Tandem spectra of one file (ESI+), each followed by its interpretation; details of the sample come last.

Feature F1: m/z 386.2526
MZ 60.081 INT 152 = C3H10N+
MZ 81.070 INT 139 = C6H9+
MZ 85.028 INT 999 = C4H5O2+
MZ 95.085 INT 97 = C7H11+
MZ 119.085 INT 70 = C9H11+
MZ 161.132 INT 112 = C12H17+
MZ 171.116 INT 93 = C13H15+
MZ 189.128 INT 114 = C13H17O+
MZ 207.138 INT 106 = C13H19O2+
MZ 386.252 INT 798 = precursor
ID: Level 3: CAR 13:2;O2 | C20H35NO6 | [M+H]+. Retention 4.9 min.

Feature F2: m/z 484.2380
MZ 69.070 INT 394 = C5H9+
MZ 85.028 INT 999 = C4H5O2+
MZ 95.013 INT 250 = C5H3O2+
MZ 97.028 INT 255 = C5H5O2+
MZ 111.117 INT 159 = C8H15+
MZ 127.039 INT 319 = C6H7O3+
MZ 141.018 INT 928 = C6H5O4+
MZ 145.049 INT 661 = C6H9O4+
MZ 159.029 INT 147 = C6H7O5+
MZ 163.060 INT 370 = C6H11O5+
ID: C20H38NO12+; most likely C20H34O12 as [M+NH4]+. No structure assigned. Retention 5.0 min.

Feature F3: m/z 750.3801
MZ 86.096 INT 365 = C5H12N+
MZ 120.081 INT 999 = C8H10N+
MZ 132.081 INT 194 = C9H10N+
MZ 144.081 INT 176 = C10H10N+
MZ 159.092 INT 471 = C10H11N2+
MZ 235.107 INT 137 = C12H15N2O3+
MZ 263.102 INT 218 = C13H15N2O4+
MZ 301.154 INT 126 = C17H21N2O3+
MZ 318.180 INT 214 = C17H24N3O3+
MZ 320.124 INT 155 = C15H18N3O5+
ID: C38H52N7O9+; most likely C38H51N7O9 as [M+H]+. No structure assigned. Likely class: Polypeptides. Retention 5.0 min.

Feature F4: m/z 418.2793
MZ 55.055 INT 116 = C4H7+
MZ 57.070 INT 88 = C4H9+
MZ 60.045 INT 671 = C2H6NO+
MZ 67.055 INT 110 = C5H7+
MZ 81.070 INT 127 = C6H9+
MZ 88.039 INT 440 = C3H6NO2+
MZ 93.070 INT 99 = C7H9+
MZ 97.101 INT 88 = C7H13+
MZ 106.050 INT 999 = C3H8NO3+
MZ 300.180 INT 227 = C15H26NO5+
ID: C21H40NO7+; most likely C21H39NO7 as [M+H]+. No structure assigned. Retention 5.0 min.

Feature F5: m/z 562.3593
MZ 86.096 INT 458 = C5H12N+
MZ 120.081 INT 999 = C8H10N+
MZ 143.118 INT 159 = C7H15N2O+
MZ 171.113 INT 55 = C8H15N2O2+
MZ 233.164 INT 80 = C14H21N2O+
MZ 245.185 INT 62 = C12H25N2O3+
MZ 261.160 INT 47 = C15H21N2O2+
MZ 318.181 INT 283 = C17H24N3O3+
MZ 403.269 INT 43 = C22H35N4O3+
MZ 431.264 INT 71 = C23H35N4O4+
ID: C29H48N5O6+; most likely C29H47N5O6 as [M+H]+. No structure assigned. Retention 5.1 min.

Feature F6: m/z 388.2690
MZ 55.055 INT 65 = C4H7+
MZ 60.081 INT 137 = C3H10N+
MZ 79.054 INT 64 = C6H7+
MZ 81.070 INT 116 = C6H9+
MZ 85.028 INT 999 = C4H5O2+
MZ 95.085 INT 73 = C7H11+
MZ 107.085 INT 66 = C8H11+
MZ 163.148 INT 67 = C12H19+
MZ 245.173 INT 109
MZ 388.268 INT 865 = precursor
ID: CAR 13:1;O2, C20H37NO6, [M+H]+; acylcarnitine by its class-specific fragments. Only the carbons, unsaturation and extra oxygens of the chain are known. Retention 5.1 min.

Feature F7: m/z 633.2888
MZ 122.027 INT 457
MZ 279.113 INT 999 = C17H15N2O2+
MZ 297.122 INT 691 = C17H17N2O3+
MZ 309.122 INT 458 = C15H19NO6+•
MZ 337.117 INT 919 = C19H17N2O4+
MZ 339.133 INT 752 = C19H19N2O4+
MZ 371.157 INT 364
MZ 460.185 INT 629 = C26H26N3O5+
MZ 478.197 INT 494 = C26H28N3O6+
MZ 601.263 INT 745 = C33H37N4O7+ (CH4O lost)
ID: C34H41N4O8+; most likely C34H40N4O8 as [M+H]+. No structure assigned. Likely class: Tetrapyrroles and derivatives. Retention 5.1 min.
Ranked candidates for C34H40N4O8 [M+H]+: C=CC1=C(C)C(Cc2[nH]c(C3c4[nH]c(CC5NC(=O)C(C)=C5CCO)c(C)c4C(=O)C3C(=O)OC)c(CCC(=O)O)c2C)NC1=O 0.45; COC(=O)C1C(=O)c2c([nH]c(Cc3[nH]c(C=O)c(C)c3CCO)c2C)C1c1[nH]c(CC2NC(=O)C(C)=C2C)c(C)c1CCC(=O)O (in silico) 0.03; other 0.52

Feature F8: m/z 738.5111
MZ 70.065 INT 762 = C4H8N+
MZ 86.096 INT 999 = C5H12N+
MZ 127.086 INT 151 = C6H11N2O+
MZ 143.118 INT 70 = C7H15N2O+
MZ 155.081 INT 490 = C7H11N2O2+
MZ 199.180 INT 179 = C11H23N2O+
MZ 227.175 INT 87 = C12H23N2O2+
MZ 268.165 INT 189 = C13H22N3O3+
MZ 399.259 INT 731 = C19H35N4O5+
MZ 512.343 INT 128 = C25H46N5O6+
ID: C37H68N7O8+; most likely C37H67N7O8 as [M+H]+. No structure assigned. Likely class: Carboxylic acids and derivatives. Retention 5.2 min.

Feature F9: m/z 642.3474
MZ 57.034 INT 41 = C3H5O+
MZ 60.081 INT 195 = C3H10N+
MZ 85.028 INT 999 = C4H5O2+
MZ 123.044 INT 764 = C7H7O2+
MZ 144.102 INT 59 = C7H14NO2+
MZ 163.075 INT 44 = C10H11O2+
MZ 305.210 INT 185 = C19H29O3+
MZ 407.241 INT 45 = C23H35O6+
MZ 466.315 INT 863 = C26H44NO6+
MZ 642.347 INT 556 = precursor
ID: C32H52NO12+; most likely C32H51NO12 as [M+H]+. No structure assigned. Likely class: Fatty Acyls. Retention 5.2 min.
Ranked candidates for C32H51NO12 [M+H]+: C[N+](C)(C)CC(CC(=O)[O-])OC(=O)CCCCCCCCCCCCc1cc(O)cc(OC2OC(C(=O)O)C(O)C(O)C2O)c1 (in silico) 0.20; other 0.80

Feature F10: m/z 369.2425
MZ 93.070 INT 166 = C7H9+
MZ 105.070 INT 107 = C8H9+
MZ 107.085 INT 130 = C8H11+
MZ 119.086 INT 106 = C9H11+
MZ 145.101 INT 132 = C11H13+
MZ 157.101 INT 112 = C12H13+
MZ 159.117 INT 127 = C12H15+
MZ 259.169 INT 97
MZ 351.232 INT 190 = C24H31O2+ (H2O lost)
MZ 369.241 INT 999 = precursor
ID: Level 3: related to the [M+H-H2O]+ ion of Iloprost, CC#CCC(C)C(O)C=CC1C(O)CC2CC(=CCCCC(=O)O)CC21, with +C2H2 (+26.0157 Da). Ion formula C24H33O3+. The formula is firmer than the structure. Retention 5.3 min.

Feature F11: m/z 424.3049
MZ 81.070 INT 284 = C6H9+
MZ 85.028 INT 647 = C4H5O2+
MZ 93.070 INT 278 = C7H9+
MZ 95.085 INT 541 = C7H11+
MZ 107.085 INT 254 = C8H11+
MZ 159.117 INT 233 = C12H15+
MZ 335.236 INT 396 = C24H31O+ (H11NO4 lost)
MZ 353.247 INT 999 = C24H33O2+ (H9NO3 lost)
MZ 371.258 INT 971 = C24H35O3+ (2 H2O + NH3 lost)
MZ 389.268 INT 344 = C24H37O4+ (H2O + NH3 lost)
ID: [M+H]+ of CAR 17:3;O, C24H41NO5 (rule-based lipid annotation). Only the carbons, unsaturation and extra oxygens of the chain are known. Retention 5.3 min.

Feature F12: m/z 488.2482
MZ 85.028 INT 46 = C4H5O2+
MZ 123.044 INT 999 = C7H7O2+
MZ 137.060 INT 41 = C8H9O2+
MZ 147.044 INT 84 = C9H7O2+
MZ 149.059 INT 53 = C9H9O2+
MZ 163.075 INT 92 = C10H11O2+
MZ 249.185 INT 46 = C16H25O2+
MZ 277.179 INT 472 = C17H25O3+
MZ 295.190 INT 468 = C17H27O4+
MZ 399.180 INT 50 = C23H27O6+ (H11NO4 lost)
ID: C23H38NO10+; most likely C23H34O10 as [M+NH4]+. No structure assigned. Retention 5.4 min.
Ranked candidates for C23H34O10 [M+NH4]+: O=C(O)CCCCCCCCCCc1cc(O)cc(OC2OC(C(=O)O)C(O)C(O)C2O)c1 (in silico) 0.11; other 0.89

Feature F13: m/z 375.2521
MZ 93.070 INT 467 = C7H9+
MZ 95.085 INT 429 = C7H11+
MZ 105.070 INT 294 = C8H9+
MZ 119.085 INT 320 = C9H11+
MZ 171.117 INT 289 = C13H15+
MZ 281.189 INT 429
MZ 321.220 INT 584 = C23H29O+ (3 H2O lost)
MZ 339.231 INT 880 = C23H31O2+ (2 H2O lost)
MZ 357.241 INT 317 = C23H33O3+ (H2O lost)
MZ 375.252 INT 999 = precursor
ID: Level 3: related to the [M+H-H2O]+ ion of Gitoxigenin, CC12CCC(O)CC1CCC1C2CCC2(C)C(C3=CC(=O)OC3)C(O)CC12O, with +H2 (+2.0157 Da). That gives C23H35O4+. Treat the relationship as a lead only. Retention 5.5 min.

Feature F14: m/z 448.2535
MZ 67.054 INT 242 = C5H7+
MZ 81.070 INT 536 = C6H9+
MZ 93.070 INT 164 = C7H9+
MZ 95.085 INT 834 = C7H11+
MZ 107.085 INT 211 = C8H11+
MZ 109.101 INT 533 = C8H13+
MZ 121.101 INT 340 = C9H13+
MZ 123.117 INT 164 = C9H15+
MZ 219.175 INT 177 = C15H23O+
MZ 237.184 INT 999 = C15H25O2+
ID: C21H38NO9+; most likely C21H34O9 as [M+NH4]+. No structure assigned. Retention 5.5 min.

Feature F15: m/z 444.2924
MZ 98.060 INT 447 = C5H8NO+
MZ 105.070 INT 121 = C8H9+
MZ 108.048 INT 954 = C3H10NOS+
MZ 119.085 INT 130 = C9H11+
MZ 145.101 INT 124 = C11H13+
MZ 209.132 INT 175 = C16H17+
MZ 319.242 INT 296 = C24H31+
MZ 337.252 INT 639 = C24H33O+
MZ 380.294 INT 999 = C26H38NO+ (CH4OS lost)
MZ 444.292 INT 952 = precursor
ID: Precursor ion composition C27H42NO2S+; no structure assigned. Retention 5.5 min.

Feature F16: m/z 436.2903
MZ 67.054 INT 627 = C5H7+
MZ 69.070 INT 270 = C5H9+
MZ 81.070 INT 999 = C6H9+
MZ 93.070 INT 288 = C7H9+
MZ 95.085 INT 760 = C7H11+
MZ 109.101 INT 447 = C8H13+
MZ 121.101 INT 290 = C9H13+
MZ 279.232 INT 269 = C18H31O2+
MZ 365.231 INT 297 = C21H33O5+ (H9NO3 lost)
MZ 383.242 INT 988 = C21H35O6+ (2 H2O + NH3 lost)
ID: C21H42NO8+; most likely C21H38O8 as [M+NH4]+. No structure assigned. Retention 5.5 min.

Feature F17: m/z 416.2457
MZ 67.054 INT 198 = C5H7+
MZ 79.054 INT 218 = C6H7+
MZ 81.070 INT 284 = C6H9+
MZ 85.028 INT 984 = C4H5O2+
MZ 86.006 INT 424 = C3H4NS+
MZ 93.070 INT 239 = C7H9+
MZ 132.011 INT 864 = C4H6NO2S+
MZ 230.121 INT 999 = C11H20NO2S+
MZ 302.142 INT 922 = C14H24NO4S+
MZ 416.245 INT 553 = precursor
ID: Ion formula probably C21H38NO5S+. Another ion of the same compound would help confirm this. Retention 5.6 min.

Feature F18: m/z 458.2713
MZ 81.070 INT 262 = C6H9+
MZ 105.070 INT 283 = C8H9+
MZ 107.085 INT 246 = C8H11+
MZ 119.085 INT 215 = C9H11+
MZ 122.027 INT 272 = C3H8NO2S+
MZ 199.148 INT 234 = C15H19+
MZ 209.132 INT 314 = C16H17+
MZ 319.241 INT 290 = C24H31+
MZ 337.252 INT 532 = C24H33O+
MZ 458.271 INT 999 = precursor
ID: Ion formula probably C27H40NO3S+. Retention 5.7 min.

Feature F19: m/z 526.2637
MZ 95.085 INT 61 = C7H11+
MZ 132.102 INT 63
MZ 141.018 INT 75 = C6H5O4+
MZ 151.075 INT 999 = C9H11O2+
MZ 175.075 INT 98 = C11H11O2+
MZ 191.106 INT 323 = C12H15O2+
MZ 195.138 INT 80 = C12H19O2+
MZ 217.086 INT 78 = C13H13O3+
MZ 315.195 INT 152 = C20H27O3+
MZ 333.205 INT 131 = C20H29O4+
ID: C26H40NO10+; most likely C26H36O10 as [M+NH4]+. No structure assigned. Likely class: Organooxygen compounds. Retention 5.8 min.

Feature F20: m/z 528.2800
MZ 95.013 INT 40 = C5H3O2+
MZ 95.086 INT 44 = C7H11+
MZ 123.080 INT 60 = C8H11O+
MZ 141.018 INT 64 = C6H5O4+
MZ 151.075 INT 999 = C9H11O2+
MZ 175.075 INT 119 = C11H11O2+
MZ 191.107 INT 138 = C12H15O2+
MZ 217.085 INT 55 = C13H13O3+
MZ 317.211 INT 437 = C20H29O3+
MZ 335.221 INT 142 = C20H31O4+
ID: C26H42NO10+; most likely C26H38O10 as [M+NH4]+. No structure assigned. Likely class: Organooxygen compounds. Retention 5.9 min.

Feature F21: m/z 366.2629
MZ 57.034 INT 40
MZ 60.081 INT 144 = C3H10N+
MZ 67.054 INT 74 = C5H7+
MZ 79.054 INT 57 = C6H7+
MZ 81.070 INT 75 = C6H9+
MZ 85.028 INT 999 = C4H5O2+
MZ 93.070 INT 76 = C7H9+
MZ 95.085 INT 67 = C7H11+
MZ 121.101 INT 45 = C9H13+
MZ 366.263 INT 478 = precursor
ID: Lipid: CAR 14:3 (C21H35NO4, [M+H]+). Retention 5.9 min.

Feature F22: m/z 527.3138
MZ 108.048 INT 182 = C3H10NOS+
MZ 122.027 INT 174 = C3H8NO2S+
MZ 159.117 INT 116 = C12H15+
MZ 335.237 INT 216
MZ 353.246 INT 131
MZ 446.308 INT 137
MZ 456.255 INT 232 = C27H38NO3S+ (H9NO3 lost)
MZ 464.319 INT 181
MZ 474.266 INT 999 = C27H40NO4S+ (2 H2O + NH3 lost)
MZ 492.277 INT 177 = C27H42NO5S+ (H2O + NH3 lost)
ID: C27H47N2O6S+; most likely C27H43NO6S as [M+NH4]+. No structure assigned. Likely class: Steroids and steroid derivatives. Retention 6.0 min.
Ranked candidates for C27H43NO6S [M+NH4]+: CC(CCC(=O)NC(CS)C(=O)O)C1CCC2C3C(O)CC4CC(=O)CCC4(C)C3CC(O)C12C (in silico) 0.14; other 0.86

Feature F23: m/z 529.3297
MZ 81.070 INT 95
MZ 93.070 INT 96
MZ 95.085 INT 129
MZ 105.070 INT 105
MZ 122.027 INT 155 = C3H8NO2S+
MZ 145.101 INT 93 = C11H13+
MZ 199.148 INT 114 = C15H19+
MZ 337.253 INT 121
MZ 458.271 INT 999 = C27H40NO3S+ (H9NO3 lost)
MZ 476.284 INT 121 = C27H42NO4S+ (2 H2O + NH3 lost)
ID: [M+NH4]+ of C27H45NO6S. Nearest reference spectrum Cys-CA, C1C(O)CCC2(C)C1CC(O)C1C2CC(O)C2(C)C(C(C)CCC(=O)NC(CS)C(=O)O)CCC12; the fit is partial, so an isomer is as likely. Retention 6.1 min.

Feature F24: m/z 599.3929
MZ 81.070 INT 566 = C6H9+
MZ 95.085 INT 999 = C7H11+
MZ 105.070 INT 487 = C8H9+
MZ 107.086 INT 733 = C8H11+
MZ 109.101 INT 659 = C8H13+
MZ 119.085 INT 610 = C9H11+
MZ 121.101 INT 646 = C9H13+
MZ 133.101 INT 464 = C10H13+
MZ 135.117 INT 540 = C10H15+
MZ 203.179 INT 455 = C15H23+
ID: The ion is C36H55O7+. Retention 6.2 min.

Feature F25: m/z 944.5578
MZ 71.049 INT 439 = C4H7O+
MZ 81.070 INT 255 = C6H9+
MZ 85.028 INT 999 = C4H5O2+
MZ 95.085 INT 497 = C7H11+
MZ 107.085 INT 270 = C8H11+
MZ 109.101 INT 290 = C8H13+
MZ 121.101 INT 252 = C9H13+
MZ 129.055 INT 377 = C6H9O3+
MZ 147.065 INT 270 = C6H11O4+
MZ 425.377 INT 607 = C30H49O+
ID: The ion is C48H82NO17+. Likely class: Organooxygen compounds. Retention 6.2 min.

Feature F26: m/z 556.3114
MZ 69.070 INT 104 = C5H9+
MZ 81.070 INT 189 = C6H9+
MZ 137.060 INT 671 = C8H9O2+
MZ 161.059 INT 167 = C10H9O2+
MZ 163.075 INT 271 = C10H11O2+
MZ 177.091 INT 999 = C11H13O2+
MZ 191.107 INT 236 = C12H15O2+
MZ 203.072 INT 101 = C15H9N+•
MZ 327.232 INT 132 = C22H31O2+
MZ 345.242 INT 675 = C22H33O3+
ID: C28H46NO10+; most likely C28H42O10 as [M+NH4]+. No structure assigned. Retention 6.5 min.

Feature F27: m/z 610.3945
MZ 69.070 INT 93 = C5H9+
MZ 81.070 INT 102 = C6H9+
MZ 95.085 INT 155 = C7H11+
MZ 97.065 INT 249 = C6H9O+
MZ 141.018 INT 91 = C6H5O4+
MZ 177.127 INT 148 = C12H17O+
MZ 381.313 INT 129 = C27H41O+
MZ 399.327 INT 284 = C27H43O2+
MZ 417.336 INT 999 = C27H45O3+
MZ 575.353 INT 82
ID: C33H56NO9+; most likely C33H52O9 as [M+NH4]+. No structure assigned. Likely class: Steroids and steroid derivatives. Retention 6.5 min.

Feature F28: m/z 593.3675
MZ 81.070 INT 187 = C6H9+
MZ 95.013 INT 133 = C5H3O2+
MZ 95.085 INT 164 = C7H11+
MZ 97.065 INT 330 = C6H9O+
MZ 119.085 INT 109 = C9H11+
MZ 141.018 INT 223 = C6H5O4+
MZ 177.127 INT 145 = C12H17O+
MZ 381.314 INT 181 = C27H41O+
MZ 399.325 INT 434 = C27H43O2+
MZ 417.336 INT 999 = C27H45O3+
ID: C33H53O9+; most likely C33H52O9 as [M+H]+. No structure assigned. Likely class: Steroids and steroid derivatives. Retention 6.5 min.

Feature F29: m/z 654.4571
MZ 95.085 INT 473 = C7H11+
MZ 107.085 INT 399 = C8H11+
MZ 109.101 INT 354 = C8H13+
MZ 119.085 INT 478 = C9H11+
MZ 121.101 INT 385 = C9H13+
MZ 135.117 INT 397 = C10H15+
MZ 147.117 INT 335 = C11H15+
MZ 367.298 INT 369
MZ 421.346 INT 455
MZ 439.355 INT 999
ID: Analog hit: Pedunculoside | CC1CCC2(C(=O)OC3OC(CO)C(O)C(O)C3O)CCC3(C)C(=CCC4C5(C)CCC(O)C(C)(CO)C5CCC43C)C2C1(C)O | [M+NH4]+ | delta -13.9793 | +H2 -O. Ion C36H64NO9+, neutral C36H60O9. The scaffold is a hypothesis. Retention 6.6 min.

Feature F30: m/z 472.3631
MZ 60.081 INT 92 = C3H10N+
MZ 67.054 INT 41 = C5H7+
MZ 69.070 INT 41 = C5H9+
MZ 79.054 INT 38
MZ 81.070 INT 44 = C6H9+
MZ 84.081 INT 144 = C5H10N+
MZ 85.028 INT 999 = C4H5O2+
MZ 95.085 INT 41 = C7H11+
MZ 315.252 INT 73 = C18H35O4+
MZ 472.362 INT 804 = precursor
ID: Lipid: CAR 19:1;O2 (C26H49NO6, [M+H]+). Retention 6.7 min.

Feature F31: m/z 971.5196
MZ 71.049 INT 344 = C4H7O+
MZ 85.028 INT 757 = C4H5O2+
MZ 95.085 INT 547 = C7H11+
MZ 105.070 INT 210 = C8H9+
MZ 107.086 INT 207 = C8H11+
MZ 109.101 INT 279 = C8H13+
MZ 129.055 INT 199 = C6H9O3+
MZ 141.018 INT 572 = C6H5O4+
MZ 203.179 INT 236 = C15H23+
MZ 423.361 INT 999 = C30H47O+
ID: C49H79O19+; most likely C49H78O19 as [M+H]+. No structure assigned. Retention 6.8 min.

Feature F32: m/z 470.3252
MZ 67.054 INT 134 = C5H7+
MZ 79.054 INT 129 = C6H7+
MZ 81.070 INT 119 = C6H9+
MZ 84.081 INT 69 = C5H10N+
MZ 85.028 INT 999 = C4H5O2+
MZ 93.070 INT 70 = C7H9+
MZ 95.085 INT 81 = C7H11+
MZ 105.070 INT 125 = C8H9+
MZ 119.085 INT 76 = C9H11+
MZ 470.325 INT 661 = precursor
ID: The ion is C29H44NO4+. Likely class: Fatty Acyls. Retention 6.9 min.

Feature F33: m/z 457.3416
MZ 67.054 INT 68 = C5H7+
MZ 81.070 INT 55 = C6H9+
MZ 84.081 INT 999 = C5H10N+
MZ 91.054 INT 64 = C7H7+
MZ 93.070 INT 65 = C7H9+
MZ 130.086 INT 81 = C6H12NO2+
MZ 147.114 INT 55
MZ 207.066 INT 66
MZ 223.060 INT 102
MZ 457.341 INT 169 = precursor
ID: C28H44N2O3, [M+H]+: FA 22:6 amide of lysine or an isomer (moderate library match). Belongs to N-acyl amide. Retention 7.0 min.

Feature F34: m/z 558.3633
MZ 55.054 INT 47 = C4H7+
MZ 57.070 INT 38
MZ 69.070 INT 51 = C5H9+
MZ 85.028 INT 39
MZ 123.044 INT 999 = C7H7O2+
MZ 147.044 INT 101 = C9H7O2+
MZ 333.242 INT 186 = C21H33O3+
MZ 347.293 INT 59 = C23H39O2+
MZ 365.266 INT 162
MZ 365.305 INT 147 = C23H41O3+
ID: C29H52NO9+; most likely C29H48O9 as [M+NH4]+. No structure assigned. Retention 7.1 min.

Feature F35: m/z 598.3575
MZ 81.069 INT 147 = C6H9+
MZ 95.086 INT 186 = C7H11+
MZ 123.044 INT 579 = C7H7O2+
MZ 149.059 INT 395 = C9H9O2+
MZ 151.075 INT 999 = C9H11O2+
MZ 163.075 INT 469 = C10H11O2+
MZ 175.075 INT 180 = C11H11O2+
MZ 191.107 INT 142 = C12H15O2+
MZ 387.288 INT 698 = C25H39O3+
MZ 405.298 INT 451 = C25H41O4+
ID: C31H52NO10+; most likely C31H48O10 as [M+NH4]+. No structure assigned. Retention 7.2 min.

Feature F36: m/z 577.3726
MZ 69.070 INT 165 = C5H9+
MZ 81.070 INT 144 = C6H9+
MZ 95.013 INT 185 = C5H3O2+
MZ 97.065 INT 566 = C6H9O+
MZ 109.065 INT 648 = C7H9O+
MZ 123.080 INT 139 = C8H11O+
MZ 141.018 INT 820 = C6H5O4+
MZ 257.190 INT 141 = C18H25O+
MZ 383.330 INT 999 = C27H43O+
MZ 401.341 INT 467 = C27H45O2+
ID: C33H53O8+; most likely C33H52O8 as [M+H]+. No structure assigned. Likely class: Steroids and steroid derivatives. Retention 7.2 min.

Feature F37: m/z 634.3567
MZ 95.086 INT 121 = C7H11+
MZ 107.086 INT 95 = C8H11+
MZ 123.081 INT 87 = C8H11O+
MZ 151.075 INT 999 = C9H11O2+
MZ 175.075 INT 163 = C11H11O2+
MZ 191.106 INT 248 = C12H15O2+
MZ 217.086 INT 188 = C13H13O3+
MZ 247.096 INT 115 = C14H15O4+
MZ 291.085 INT 117 = C15H15O6+
MZ 423.288 INT 176 = C28H39O3+
ID: C34H52NO10+; most likely C34H48O10 as [M+NH4]+. No structure assigned. Retention 7.3 min.

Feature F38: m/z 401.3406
MZ 71.086 INT 35
MZ 81.070 INT 66 = C6H9+
MZ 83.085 INT 35
MZ 95.086 INT 34
MZ 109.065 INT 62 = C7H9O+
MZ 137.060 INT 999 = C8H9O2+
MZ 151.075 INT 40
MZ 163.075 INT 121 = C10H11O2+
MZ 177.091 INT 175 = C11H13O2+
MZ 191.107 INT 61 = C12H15O2+
ID: The ion is C27H45O2+. Likely class: Prenol lipids. Retention 7.9 min.

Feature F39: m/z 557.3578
MZ 81.070 INT 110 = C6H9+
MZ 84.044 INT 284 = C4H6NO+
MZ 103.054 INT 77 = C8H7+
MZ 120.081 INT 999 = C8H10N+
MZ 130.050 INT 302 = C5H8NO3+
MZ 166.086 INT 393 = C9H12NO2+
MZ 186.091 INT 339 = C12H12NO+
MZ 232.097 INT 138 = C13H14NO3+
MZ 277.118 INT 150 = C14H17N2O4+
MZ 295.129 INT 149 = C14H19N2O5+
ID: The ion is C32H49N2O6+. Likely class: Carboxylic acids and derivatives. Retention 8.0 min.

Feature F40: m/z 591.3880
MZ 95.085 INT 91 = C7H11+
MZ 123.080 INT 94 = C8H11O+
MZ 151.075 INT 999 = C9H11O2+
MZ 175.075 INT 211 = C11H11O2+
MZ 191.107 INT 334 = C12H15O2+
MZ 205.123 INT 93 = C13H17O2+
MZ 217.085 INT 181 = C13H13O3+
MZ 247.097 INT 53 = C14H15O4+
MZ 291.085 INT 56
MZ 480.358 INT 95
ID: The ion is C34H55O8+. Likely class: Prenol lipids. Retention 8.1 min.

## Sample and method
Organism: Mus musculus
MS platform: Q Exactive
This injection: extract: 70% methanol; material: cecum
Dataset: BAAT knockout mouse metabolome
